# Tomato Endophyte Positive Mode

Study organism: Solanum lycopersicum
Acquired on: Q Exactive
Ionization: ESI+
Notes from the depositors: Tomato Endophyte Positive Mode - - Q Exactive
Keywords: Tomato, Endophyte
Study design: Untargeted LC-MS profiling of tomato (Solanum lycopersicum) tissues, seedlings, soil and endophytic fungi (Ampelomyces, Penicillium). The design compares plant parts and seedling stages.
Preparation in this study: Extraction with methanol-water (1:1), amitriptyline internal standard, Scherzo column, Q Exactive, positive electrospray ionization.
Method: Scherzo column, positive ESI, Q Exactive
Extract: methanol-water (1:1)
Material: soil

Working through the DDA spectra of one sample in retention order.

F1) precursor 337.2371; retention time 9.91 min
79.0545|525 C6H7+, 81.0701|999 C6H9+, 85.0650|457 C5H9O+, 91.0544|432 C7H7+, 93.0700|615 C7H9+, 95.0493|429 C6H7O+, 95.0856|456 C7H11+, 99.0805|531 C6H11O+, 105.0700|432 C8H9+, 107.0493|319 C7H7O+, 107.0856|322 C8H11+, 109.0649|456 C7H9O+, 113.0963|360, 119.0858|295 C9H11+, 123.0806|341 C8H11O+, 273.1849|435, 291.1953|838, 337.2358|428 C20H33O4+ (precursor)
Best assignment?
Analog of Oxandrolone (CC12COC(=O)CC1CCC1C2CCC2(C)C1CCC2(C)O); mass difference +30.0106, +CH2O. So [M+H]+ of C20H32O4. The link is tentative.

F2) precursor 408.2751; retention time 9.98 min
80.0497|89 C5H6N+, 81.0702|18 C6H9+, 97.0647|18 C6H9O+, 97.1014|20 C7H13+, 122.0966|22 C8H12N+, 148.1124|24 C10H14N+, 166.1228|21 C10H16NO+, 174.1280|24 C12H16N+, 192.1384|142 C12H18NO+, 194.1178|138 C11H16NO2+, 238.1806|101 C14H24NO2+, 290.2110|28 C18H28NO2+, 334.2373|54 C20H32NO3+ (C3H6O2 lost), 362.1791|27, 362.2323|80 C21H32NO4+ (C2H6O lost), 362.2708|38 C22H36NO3+ (CH2O2 lost), 380.2432|22 C21H34NO5+ (C2H4 lost), 408.2747|999 C23H38NO5+ (precursor)
What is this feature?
Likely formula C23H37NO5 ([M+H]+, ion C23H38NO5+). (p = 0.81)

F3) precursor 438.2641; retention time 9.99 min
79.0545|78 C6H7+, 81.0701|16, 93.0700|18, 103.0543|240 C8H7+, 105.0701|25 C8H9+, 107.0493|128 C7H7O+, 118.0652|15, 131.0493|89 C9H7O+, 136.0619|19, 160.1120|16, 244.2065|30 C17H26N+, 272.2009|261 C18H26NO+, 290.2114|78 C18H28NO2+, 420.2540|490 C27H34NO3+ (H2O lost), 438.2647|999 C27H36NO4+ (precursor)
Best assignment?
Tentative composition C27H36NO4+. (p = 0.84)
